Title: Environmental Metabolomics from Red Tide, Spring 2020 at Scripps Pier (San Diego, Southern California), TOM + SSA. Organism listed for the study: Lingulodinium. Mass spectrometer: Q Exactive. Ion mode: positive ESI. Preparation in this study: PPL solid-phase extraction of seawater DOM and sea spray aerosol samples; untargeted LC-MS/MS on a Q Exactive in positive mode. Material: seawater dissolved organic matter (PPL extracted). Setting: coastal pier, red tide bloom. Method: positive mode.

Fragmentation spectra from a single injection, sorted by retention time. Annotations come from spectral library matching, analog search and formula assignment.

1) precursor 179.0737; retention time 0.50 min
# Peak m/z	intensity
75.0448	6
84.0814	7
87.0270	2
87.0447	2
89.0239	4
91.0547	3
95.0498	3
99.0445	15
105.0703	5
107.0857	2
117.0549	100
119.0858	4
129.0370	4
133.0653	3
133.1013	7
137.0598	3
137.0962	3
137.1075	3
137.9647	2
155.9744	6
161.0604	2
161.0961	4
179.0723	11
(4-carboxy-3-hydroxybutyl)-dimethylsulfanium, C[S+](C)CCC(O)CC(=O)O or a close isomer (C7H15O3S, [M]+). Confidence 0.90.
Assigned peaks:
- 75.0448 = C3H7O2+ (loss of C4H8OS)
- 99.0445 = C5H7O2+ (loss of C2H8OS)
- 117.0549 = C5H9O3+ (loss of C2H6S)
- 179.0723 = precursor

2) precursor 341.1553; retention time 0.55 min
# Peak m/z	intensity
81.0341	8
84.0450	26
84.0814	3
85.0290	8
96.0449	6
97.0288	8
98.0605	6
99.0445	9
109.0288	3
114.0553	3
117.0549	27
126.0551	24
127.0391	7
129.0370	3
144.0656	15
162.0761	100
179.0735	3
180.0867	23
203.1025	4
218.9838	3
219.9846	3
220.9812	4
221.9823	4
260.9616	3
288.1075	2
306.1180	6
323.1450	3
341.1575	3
Ion C12H25N2O9+, likely [M+H]+ of C12H24N2O9; structure open. Confidence 0.96.
Assigned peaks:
- 81.0341 = C5H5O+
- 84.0450 = C4H6NO+
- 85.0290 = C4H5O2+
- 96.0449 = C5H6NO+
- 97.0288 = C5H5O2+
- 98.0605 = C5H8NO+
- 99.0445 = C5H7O2+
- 117.0549 = C5H9O3+
- 126.0551 = C6H8NO2+
- 127.0391 = C6H7O3+
- 144.0656 = C6H10NO3+ (loss of C6H15NO6)
- 162.0761 = C6H12NO4+ (loss of C6H13NO5)
- 180.0867 = C6H14NO5+ (loss of C6H11NO4)
- 306.1180 = C12H20NO8+ (loss of H2O + NH3)
- 341.1575 = precursor

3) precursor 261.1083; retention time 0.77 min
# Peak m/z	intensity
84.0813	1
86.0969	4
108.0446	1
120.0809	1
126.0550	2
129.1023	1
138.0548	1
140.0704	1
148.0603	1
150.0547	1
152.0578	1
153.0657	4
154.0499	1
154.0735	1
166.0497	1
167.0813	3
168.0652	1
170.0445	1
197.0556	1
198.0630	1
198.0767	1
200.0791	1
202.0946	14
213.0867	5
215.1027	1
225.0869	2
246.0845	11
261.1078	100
Ion C10H17N2O6+, likely [M+H]+ of C10H16N2O6; structure open. Likely class: Carboxylic acids and derivatives. Confidence 0.99.
Possible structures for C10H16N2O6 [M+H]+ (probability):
- COC1=C(N)CC(O)(CO)C(O)C1=NCC(=O)O (in silico) 0.12
- COC1=C(N)C(O)C(O)(CO)CC1=NCC(=O)O (in silico) 0.07
- not listed 0.81
Assigned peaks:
- 84.0813 = C5H10N+ (loss of C5H7NO6)
- 86.0969 = C5H12N+ (loss of C5H5NO6)
- 108.0446 = C6H6NO+ (loss of C4H11NO5)
- 120.0809 = C8H10N+ (loss of C2H7NO6)
- 126.0550 = C6H8NO2+ (loss of C4H9NO4)
- 129.1023 = C6H13N2O+ (loss of C4H4O5)
- 138.0548 = C7H8NO2+ (loss of C3H9NO4)
- 148.0603 = C5H10NO4+ (loss of C5H7NO2)
- 150.0547 = C8H8NO2+ (loss of C2H9NO4)
- 153.0657 = C7H9N2O2+ (loss of C3H8O4)
- 154.0499 = C7H8NO3+ (loss of C3H9NO3)
- 166.0497 = C8H8NO3+ (loss of C2H9NO3)
- 167.0813 = C8H11N2O2+ (loss of C2H6O4)
- 168.0652 = C8H10NO3+ (loss of C2H7NO3)
- 170.0445 = C7H8NO4+ (loss of C3H9NO2)
- 197.0556 = C8H9N2O4+ (loss of C2H8O2)
- 198.0767 = C9H12NO4+ (loss of CH5NO2)
- 213.0867 = C9H13N2O4+ (loss of CH4O2)
- 215.1027 = C9H15N2O4+ (loss of CH2O2)
- 225.0869 = C10H13N2O4+ (loss of 2 H2O)
- 246.0845 = C9H14N2O6+•
- 261.1078 = precursor

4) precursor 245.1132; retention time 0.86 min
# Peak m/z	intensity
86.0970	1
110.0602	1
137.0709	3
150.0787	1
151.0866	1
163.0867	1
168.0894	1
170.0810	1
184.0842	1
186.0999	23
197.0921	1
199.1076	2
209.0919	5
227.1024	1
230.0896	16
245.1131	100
Composition C10H17N2O5+; not identified further. Likely class: Carboxylic acids and derivatives. Confidence 1.00.
Assigned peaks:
- 137.0709 = C7H9N2O+ (loss of C3H8O4)
- 151.0866 = C8H11N2O+ (loss of C2H6O4)
- 197.0921 = C9H13N2O3+ (loss of CH4O2)
- 199.1076 = C9H15N2O3+ (loss of CH2O2)
- 209.0919 = C10H13N2O3+ (loss of 2 H2O)
- 227.1024 = C10H15N2O4+ (loss of H2O)
- 230.0896 = C9H14N2O5+•
- 245.1131 = precursor

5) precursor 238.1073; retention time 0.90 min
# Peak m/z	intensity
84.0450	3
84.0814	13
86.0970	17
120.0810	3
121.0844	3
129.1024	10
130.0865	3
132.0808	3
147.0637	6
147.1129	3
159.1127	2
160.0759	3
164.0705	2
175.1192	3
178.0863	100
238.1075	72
Ion C12H16NO4+, likely [M+H]+ of C12H15NO4; structure open. Confidence 0.87.
Assigned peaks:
- 84.0814 = C5H10N+ (loss of C7H6O4)
- 86.0970 = C5H12N+ (loss of C7H4O4)
- 178.0863 = C10H12NO2+ (loss of C2H4O2)
- 238.1075 = precursor

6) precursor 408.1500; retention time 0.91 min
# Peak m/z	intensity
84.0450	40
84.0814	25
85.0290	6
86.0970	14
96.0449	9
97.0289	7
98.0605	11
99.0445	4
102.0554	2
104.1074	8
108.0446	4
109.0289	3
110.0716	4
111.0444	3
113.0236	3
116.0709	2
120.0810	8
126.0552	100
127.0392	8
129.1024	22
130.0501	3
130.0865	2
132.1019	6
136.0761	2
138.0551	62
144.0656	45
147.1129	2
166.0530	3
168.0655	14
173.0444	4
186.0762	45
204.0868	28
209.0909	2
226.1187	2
Composition C16H26NO11+; not identified further. Likely class: Organooxygen compounds. Confidence 0.99.
Assigned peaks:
- 84.0450 = C4H6NO+
- 84.0814 = C5H10N+
- 85.0290 = C4H5O2+
- 86.0970 = C5H12N+
- 96.0449 = C5H6NO+
- 97.0289 = C5H5O2+
- 98.0605 = C5H8NO+
- 99.0445 = C5H7O2+
- 104.1074 = C5H14NO+
- 120.0810 = C8H10N+
- 126.0552 = C6H8NO2+
- 127.0392 = C6H7O3+
- 132.1019 = C6H14NO2+
- 138.0551 = C7H8NO2+
- 144.0656 = C6H10NO3+
- 168.0655 = C8H10NO3+
- 173.0444 = C7H9O5+
- 186.0762 = C8H12NO4+
- 204.0868 = C8H14NO5+

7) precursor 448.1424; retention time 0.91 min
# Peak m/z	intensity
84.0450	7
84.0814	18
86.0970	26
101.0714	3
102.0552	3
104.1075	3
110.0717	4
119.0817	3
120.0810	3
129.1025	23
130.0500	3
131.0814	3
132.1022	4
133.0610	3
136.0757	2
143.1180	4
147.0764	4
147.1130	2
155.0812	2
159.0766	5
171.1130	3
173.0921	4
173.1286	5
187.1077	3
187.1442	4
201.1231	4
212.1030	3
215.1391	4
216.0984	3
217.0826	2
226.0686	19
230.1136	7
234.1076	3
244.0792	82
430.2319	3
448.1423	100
Ion C16H27NNaO12+, likely [M+Na]+ of C16H27NO12; structure open. Confidence 0.97.
Assigned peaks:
- 84.0450 = C4H6NO+
- 84.0814 = C5H10N+
- 86.0970 = C5H12N+
- 132.1022 = C6H14NO2+
- 226.0686 = C8H13NNaO5+
- 244.0792 = C8H15NNaO6+
- 448.1423 = precursor

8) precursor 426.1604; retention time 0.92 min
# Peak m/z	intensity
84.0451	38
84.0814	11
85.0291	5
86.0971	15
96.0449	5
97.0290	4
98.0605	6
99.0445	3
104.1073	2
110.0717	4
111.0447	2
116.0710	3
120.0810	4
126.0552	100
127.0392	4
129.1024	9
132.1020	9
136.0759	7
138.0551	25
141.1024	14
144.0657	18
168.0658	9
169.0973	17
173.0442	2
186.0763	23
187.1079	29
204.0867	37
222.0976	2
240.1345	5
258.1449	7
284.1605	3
Ion C16H28NO12+, likely [M+H]+ of C16H27NO12; structure open. Likely class: Organooxygen compounds. Confidence 0.94.
Possible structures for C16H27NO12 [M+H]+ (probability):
- COC1OC(CO)C(O)C(OC2OC(C(=O)O)C(OC)C(O)C2O)C1NC(C)=O 0.10
- not listed 0.90
Assigned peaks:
- 84.0451 = C4H6NO+
- 84.0814 = C5H10N+
- 85.0291 = C4H5O2+
- 86.0971 = C5H12N+
- 96.0449 = C5H6NO+
- 97.0290 = C5H5O2+
- 98.0605 = C5H8NO+
- 126.0552 = C6H8NO2+
- 132.1020 = C6H14NO2+
- 136.0759 = C8H10NO+
- 138.0551 = C7H8NO2+
- 144.0657 = C6H10NO3+
- 168.0658 = C8H10NO3+
- 186.0763 = C8H12NO4+
- 204.0867 = C8H14NO5+

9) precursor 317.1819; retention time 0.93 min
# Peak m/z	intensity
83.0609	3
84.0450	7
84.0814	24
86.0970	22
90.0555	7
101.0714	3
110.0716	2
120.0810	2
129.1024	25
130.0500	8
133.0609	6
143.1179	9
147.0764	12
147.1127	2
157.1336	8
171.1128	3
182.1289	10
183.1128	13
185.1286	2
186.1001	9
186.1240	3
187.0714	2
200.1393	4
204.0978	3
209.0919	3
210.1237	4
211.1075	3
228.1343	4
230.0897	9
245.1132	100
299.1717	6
Ion C13H25N4O5+, likely [M+H]+ of C13H24N4O5; structure open. Confidence 0.98.
Assigned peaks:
- 84.0450 = C4H6NO+
- 84.0814 = C5H10N+
- 86.0970 = C5H12N+
- 90.0555 = C3H8NO2+
- 129.1024 = C6H13N2O+ (loss of C7H12N2O4)
- 130.0500 = C5H8NO3+ (loss of C8H17N3O2)
- 133.0609 = C4H9N2O3+ (loss of C9H16N2O2)
- 143.1179 = C7H15N2O+ (loss of C6H10N2O4)
- 147.0764 = C5H11N2O3+ (loss of C8H14N2O2)
- 157.1336 = C8H17N2O+ (loss of C5H8N2O4)
- 182.1289 = C9H16N3O+ (loss of C4H9NO4)
- 183.1128 = C9H15N2O2+ (loss of C4H10N2O3)
- 200.1393 = C9H18N3O2+ (loss of C4H7NO3)
- 228.1343 = C10H18N3O3+ (loss of C3H7NO2)
- 245.1132 = C10H17N2O5+ (loss of C3H8N2)
- 299.1717 = C13H23N4O4+ (loss of H2O)

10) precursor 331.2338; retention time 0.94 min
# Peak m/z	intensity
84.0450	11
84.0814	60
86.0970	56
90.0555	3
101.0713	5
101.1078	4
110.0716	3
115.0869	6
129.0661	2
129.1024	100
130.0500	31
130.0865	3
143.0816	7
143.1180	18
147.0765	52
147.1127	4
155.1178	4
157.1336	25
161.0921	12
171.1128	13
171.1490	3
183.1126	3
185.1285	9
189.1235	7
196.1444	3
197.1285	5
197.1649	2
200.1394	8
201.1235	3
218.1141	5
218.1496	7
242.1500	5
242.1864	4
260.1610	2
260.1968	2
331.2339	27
Ion C15H31N4O4+, likely [M+H]+ of C15H30N4O4; structure open. Confidence 0.99.
Assigned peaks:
- 84.0450 = C4H6NO+
- 84.0814 = C5H10N+
- 86.0970 = C5H12N+
- 101.0713 = C4H9N2O+
- 101.1078 = C5H13N2+
- 115.0869 = C5H11N2O+
- 129.1024 = C6H13N2O+
- 130.0500 = C5H8NO3+
- 143.0816 = C6H11N2O2+ (loss of C9H20N2O2)
- 143.1180 = C7H15N2O+ (loss of C8H16N2O3)
- 147.0765 = C5H11N2O3+ (loss of C10H20N2O)
- 157.1336 = C8H17N2O+ (loss of C7H14N2O3)
- 161.0921 = C6H13N2O3+ (loss of C9H18N2O)
- 171.1128 = C8H15N2O2+ (loss of C7H16N2O2)
- 185.1285 = C9H17N2O2+ (loss of C6H14N2O2)
- 189.1235 = C8H17N2O3+ (loss of C7H14N2O)
- 197.1285 = C10H17N2O2+ (loss of C5H14N2O2)
- 200.1394 = C9H18N3O2+ (loss of C6H13NO2)
- 218.1141 = C8H16N3O4+ (loss of C7H15N)
- 218.1496 = C9H20N3O3+ (loss of C6H11NO)
- 242.1500 = C11H20N3O3+ (loss of C4H11NO)
- 242.1864 = C12H24N3O2+ (loss of C3H7NO2)
- 331.2339 = precursor

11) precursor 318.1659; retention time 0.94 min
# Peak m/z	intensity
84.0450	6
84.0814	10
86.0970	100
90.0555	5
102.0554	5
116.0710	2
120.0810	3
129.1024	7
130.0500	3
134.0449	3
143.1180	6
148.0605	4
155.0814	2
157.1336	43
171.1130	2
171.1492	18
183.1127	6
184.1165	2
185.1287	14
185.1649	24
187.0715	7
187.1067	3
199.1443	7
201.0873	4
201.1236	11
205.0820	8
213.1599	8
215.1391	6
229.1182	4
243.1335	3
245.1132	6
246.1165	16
Ion C13H24N3O6+, likely [M+H]+ of C13H23N3O6; structure open. Likely class: Polypeptides. Confidence 0.98.
Assigned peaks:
- 84.0450 = C4H6NO+
- 84.0814 = C5H10N+
- 86.0970 = C5H12N+
- 90.0555 = C3H8NO2+
- 102.0554 = C4H8NO2+
- 129.1024 = C6H13N2O+ (loss of C7H11NO5)
- 143.1180 = C7H15N2O+ (loss of C6H9NO5)
- 157.1336 = C8H17N2O+ (loss of C5H7NO5)
- 171.1492 = C9H19N2O+ (loss of C4H5NO5)
- 183.1127 = C9H15N2O2+ (loss of C4H9NO4)
- 185.1287 = C9H17N2O2+ (loss of C4H7NO4)
- 185.1649 = C10H21N2O+ (loss of C3H3NO5)
- 187.0715 = C7H11N2O4+ (loss of C6H13NO2)
- 199.1443 = C10H19N2O2+ (loss of C3H5NO4)
- 201.0873 = C8H13N2O4+ (loss of C5H11NO2)
- 201.1236 = C9H17N2O3+ (loss of C4H7NO3)
- 205.0820 = C7H13N2O5+ (loss of C6H11NO)
- 213.1599 = C11H21N2O2+ (loss of C2H3NO4)
- 215.1391 = C10H19N2O3+ (loss of C3H5NO3)
- 229.1182 = C10H17N2O4+ (loss of C3H7NO2)
- 245.1132 = C10H17N2O5+ (loss of C3H7NO)

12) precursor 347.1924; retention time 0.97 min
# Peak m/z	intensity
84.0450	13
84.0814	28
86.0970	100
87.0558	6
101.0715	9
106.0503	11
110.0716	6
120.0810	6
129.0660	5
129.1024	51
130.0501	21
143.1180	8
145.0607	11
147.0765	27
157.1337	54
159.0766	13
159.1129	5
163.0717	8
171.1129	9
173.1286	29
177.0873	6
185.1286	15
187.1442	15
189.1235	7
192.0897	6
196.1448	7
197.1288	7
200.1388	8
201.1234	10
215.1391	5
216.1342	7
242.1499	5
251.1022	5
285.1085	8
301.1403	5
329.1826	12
Ion C14H27N4O6+, likely [M+H]+ of C14H26N4O6; structure open. Likely class: Polypeptides. Confidence 0.99.
Assigned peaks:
- 84.0450 = C4H6NO+
- 84.0814 = C5H10N+
- 86.0970 = C5H12N+
- 87.0558 = C3H7N2O+
- 101.0715 = C4H9N2O+
- 106.0503 = C3H8NO3+
- 110.0716 = C5H8N3+
- 120.0810 = C8H10N+
- 129.0660 = C5H9N2O2+
- 129.1024 = C6H13N2O+
- 130.0501 = C5H8NO3+
- 143.1180 = C7H15N2O+
- 145.0607 = C5H9N2O3+
- 147.0765 = C5H11N2O3+
- 157.1337 = C8H17N2O+ (loss of C6H10N2O5)
- 159.0766 = C6H11N2O3+ (loss of C8H16N2O3)
- 159.1129 = C7H15N2O2+ (loss of C7H12N2O4)
- 163.0717 = C5H11N2O4+ (loss of C9H16N2O2)
- 171.1129 = C8H15N2O2+ (loss of C6H12N2O4)
- 173.1286 = C8H17N2O2+ (loss of C6H10N2O4)
- 177.0873 = C6H13N2O4+ (loss of C8H14N2O2)
- 185.1286 = C9H17N2O2+ (loss of C5H10N2O4)
- 187.1442 = C9H19N2O2+ (loss of C5H8N2O4)
- 189.1235 = C8H17N2O3+ (loss of C6H10N2O3)
- 196.1448 = C10H18N3O+ (loss of C4H9NO5)
- 197.1288 = C10H17N2O2+ (loss of C4H10N2O4)
- 200.1388 = C9H18N3O2+ (loss of C5H9NO4)
- 201.1234 = C9H17N2O3+ (loss of C5H10N2O3)
- 215.1391 = C10H19N2O3+ (loss of C4H8N2O3)
- 216.1342 = C9H18N3O3+ (loss of C5H9NO3)
- 242.1499 = C11H20N3O3+ (loss of C3H7NO3)
- 251.1022 = C12H15N2O4+ (loss of C2H12N2O2)
- 301.1403 = C13H21N2O6+ (loss of CH6N2)
- 329.1826 = C14H25N4O5+ (loss of H2O)

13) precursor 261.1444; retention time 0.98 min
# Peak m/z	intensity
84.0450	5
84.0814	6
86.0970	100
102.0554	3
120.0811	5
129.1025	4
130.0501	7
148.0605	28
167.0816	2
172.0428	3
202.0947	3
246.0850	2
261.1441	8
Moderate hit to Leu-Glu, CC(C)CC(N)C(=O)NC(CCC(=O)O)C(=O)O; C11H20N2O5 as [M+H]+. The formula is firmer than the structure. Alternative with the same formula: Isoleucylglutamate (CCC(C)C(N)C(=O)NC(CCC(=O)O)C(=O)O). Class: Carboxylic acids and derivatives.
Assigned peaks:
- 84.0450 = C4H6NO+ (loss of C7H15NO4)
- 84.0814 = C5H10N+ (loss of C6H11NO5)
- 86.0970 = C5H12N+ (loss of C6H9NO5)
- 102.0554 = C4H8NO2+ (loss of C7H13NO3)
- 129.1025 = C6H13N2O+ (loss of C5H8O4)
- 130.0501 = C5H8NO3+ (loss of C6H13NO2)
- 148.0605 = C5H10NO4+ (loss of C6H11NO)
- 261.1441 = precursor

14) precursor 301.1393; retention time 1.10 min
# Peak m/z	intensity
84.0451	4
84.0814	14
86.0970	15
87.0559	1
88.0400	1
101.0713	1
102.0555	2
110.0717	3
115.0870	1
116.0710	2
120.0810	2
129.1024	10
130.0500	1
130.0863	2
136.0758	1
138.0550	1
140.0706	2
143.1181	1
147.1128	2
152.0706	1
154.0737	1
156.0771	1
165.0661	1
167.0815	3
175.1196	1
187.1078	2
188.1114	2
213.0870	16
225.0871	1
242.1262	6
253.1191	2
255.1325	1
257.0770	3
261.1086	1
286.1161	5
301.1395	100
Ion C13H21N2O6+, likely [M+H]+ of C13H20N2O6; structure open. Confidence 0.79.
Assigned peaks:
- 84.0451 = C4H6NO+
- 84.0814 = C5H10N+
- 86.0970 = C5H12N+
- 87.0559 = C3H7N2O+
- 88.0400 = C3H6NO2+
- 101.0713 = C4H9N2O+
- 102.0555 = C4H8NO2+ (loss of C9H13NO4)
- 115.0870 = C5H11N2O+ (loss of C8H10O5)
- 116.0710 = C5H10NO2+ (loss of C8H11NO4)
- 120.0810 = C8H10N+ (loss of C5H11NO6)
- 129.1024 = C6H13N2O+ (loss of C7H8O5)
- 130.0500 = C5H8NO3+ (loss of C8H13NO3)
- 130.0863 = C6H12NO2+ (loss of C7H9NO4)
- 136.0758 = C8H10NO+ (loss of C5H11NO5)
- 138.0550 = C7H8NO2+ (loss of C6H13NO4)
- 140.0706 = C7H10NO2+ (loss of C6H11NO4)
- 143.1181 = C7H15N2O+ (loss of C6H6O5)
- 147.1128 = C6H15N2O2+ (loss of C7H6O4)
- 152.0706 = C8H10NO2+ (loss of C5H11NO4)
- 165.0661 = C8H9N2O2+ (loss of C5H12O4)
- 167.0815 = C8H11N2O2+ (loss of C5H10O4)
- 187.1078 = C8H15N2O3+ (loss of C5H6O3)
- 213.0870 = C9H13N2O4+ (loss of C4H8O2)
- 225.0871 = C10H13N2O4+ (loss of C3H8O2)
- 242.1262 = C11H18N2O4+•
- 253.1191 = C12H17N2O4+ (loss of CH4O2)
- 257.0770 = C10H13N2O6+ (loss of C3H8)
- 261.1086 = C10H17N2O6+ (loss of C3H4)
- 286.1161 = C12H18N2O6+•
- 301.1395 = precursor

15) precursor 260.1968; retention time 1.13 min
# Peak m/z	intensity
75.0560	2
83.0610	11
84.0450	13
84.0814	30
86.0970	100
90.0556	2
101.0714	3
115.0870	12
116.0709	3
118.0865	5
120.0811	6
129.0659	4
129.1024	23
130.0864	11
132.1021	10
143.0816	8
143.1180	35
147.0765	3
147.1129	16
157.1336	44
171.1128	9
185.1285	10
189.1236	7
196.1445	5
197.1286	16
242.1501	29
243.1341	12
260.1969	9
Ion C12H26N3O3+, likely [M+H]+ of C12H25N3O3; structure open. Likely class: Carboxylic acids and derivatives. Confidence 0.95.
Possible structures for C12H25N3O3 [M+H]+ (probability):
- leucyllysine, CC(C)CC(N)C(=O)NC(CCCCN)C(=O)O 0.13
- isoleucyl-lysine, CCC(C)C(N)C(=O)NC(CCCCN)C(=O)O 0.04
- not listed 0.83
Assigned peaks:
- 83.0610 = C4H7N2+ (loss of C8H19NO3)
- 84.0450 = C4H6NO+ (loss of C8H20N2O2)
- 84.0814 = C5H10N+ (loss of C7H16N2O3)
- 86.0970 = C5H12N+ (loss of C7H14N2O3)
- 115.0870 = C5H11N2O+ (loss of C7H15NO2)
- 118.0865 = C5H12NO2+ (loss of C7H14N2O)
- 120.0811 = C8H10N+ (loss of C4H16N2O3)
- 129.1024 = C6H13N2O+ (loss of C6H13NO2)
- 130.0864 = C6H12NO2+ (loss of C6H14N2O)
- 132.1021 = C6H14NO2+ (loss of C6H12N2O)
- 143.0816 = C6H11N2O2+ (loss of C6H15NO)
- 143.1180 = C7H15N2O+ (loss of C5H11NO2)
- 147.1129 = C6H15N2O2+ (loss of C6H11NO)
- 157.1336 = C8H17N2O+ (loss of C4H9NO2)
- 171.1128 = C8H15N2O2+ (loss of C4H11NO)
- 185.1285 = C9H17N2O2+ (loss of C3H9NO)
- 189.1236 = C8H17N2O3+ (loss of C4H9N)
- 196.1445 = C10H18N3O+ (loss of C2H8O2)
- 197.1286 = C10H17N2O2+ (loss of C2H9NO)
- 260.1969 = precursor

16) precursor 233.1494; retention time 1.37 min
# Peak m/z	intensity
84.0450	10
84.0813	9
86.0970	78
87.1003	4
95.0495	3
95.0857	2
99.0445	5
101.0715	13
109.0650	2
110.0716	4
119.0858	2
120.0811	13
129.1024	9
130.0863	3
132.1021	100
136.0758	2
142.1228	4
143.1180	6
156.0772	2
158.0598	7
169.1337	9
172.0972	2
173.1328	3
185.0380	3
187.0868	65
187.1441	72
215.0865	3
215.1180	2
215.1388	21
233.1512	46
Ion C10H21N2O4+, likely [M+H]+ of C10H20N2O4; structure open. Likely class: Carboxylic acids and derivatives. Confidence 0.98.
Possible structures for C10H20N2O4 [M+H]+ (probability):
- Threonylleucine, CC(C)CC(NC(=O)C(N)C(C)O)C(=O)O 0.06
- Thr-Ile, CCC(C)C(NC(=O)C(N)C(C)O)C(=O)O 0.04
- not listed 0.90
Assigned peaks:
- 84.0450 = C4H6NO+ (loss of C6H15NO3)
- 84.0813 = C5H10N+ (loss of C5H11NO4)
- 86.0970 = C5H12N+ (loss of C5H9NO4)
- 99.0445 = C5H7O2+ (loss of C5H14N2O2)
- 101.0715 = C4H9N2O+ (loss of C6H12O3)
- 120.0811 = C8H10N+ (loss of C2H11NO4)
- 129.1024 = C6H13N2O+ (loss of C4H8O3)
- 132.1021 = C6H14NO2+ (loss of C4H7NO2)
- 142.1228 = C8H16NO+ (loss of C2H5NO3)
- 143.1180 = C7H15N2O+ (loss of C3H6O3)
- 169.1337 = C9H17N2O+ (loss of CH2O2 + H2O)
- 187.1441 = C9H19N2O2+ (loss of CH2O2)
- 215.1388 = C10H19N2O3+ (loss of H2O)
- 233.1512 = precursor

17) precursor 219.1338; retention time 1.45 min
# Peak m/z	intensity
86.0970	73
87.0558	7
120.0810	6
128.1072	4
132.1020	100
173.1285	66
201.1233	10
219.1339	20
Ion C9H19N2O4+, likely [M+H]+ of C9H18N2O4; structure open. Likely class: Carboxylic acids and derivatives. Confidence 0.96.
Possible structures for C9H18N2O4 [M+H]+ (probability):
- Serylleucine, CC(C)CC(NC(=O)C(N)CO)C(=O)O 0.30
- Ser-Ile, CCC(C)C(NC(=O)C(N)CO)C(=O)O 0.06
- not listed 0.64
Assigned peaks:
- 86.0970 = C5H12N+ (loss of C4H7NO4)
- 87.0558 = C3H7N2O+ (loss of C6H12O3)
- 120.0810 = C8H10N+ (loss of CH9NO4)
- 128.1072 = C7H14NO+ (loss of C2H5NO3)
- 132.1020 = C6H14NO2+ (loss of C3H5NO2)
- 173.1285 = C8H17N2O2+ (loss of CH2O2)
- 201.1233 = C9H17N2O3+ (loss of H2O)
- 219.1339 = precursor

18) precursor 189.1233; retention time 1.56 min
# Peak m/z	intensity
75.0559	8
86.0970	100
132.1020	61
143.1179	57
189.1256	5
Composition C8H17N2O3+; not identified further. Likely class: Carboxylic acids and derivatives. Confidence 1.00.
Assigned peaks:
- 75.0559 = C2H7N2O+ (loss of C6H10O2)
- 86.0970 = C5H12N+ (loss of C3H5NO3)
- 132.1020 = C6H14NO2+ (loss of C2H3NO)
- 143.1179 = C7H15N2O+ (loss of CH2O2)
- 189.1256 = precursor
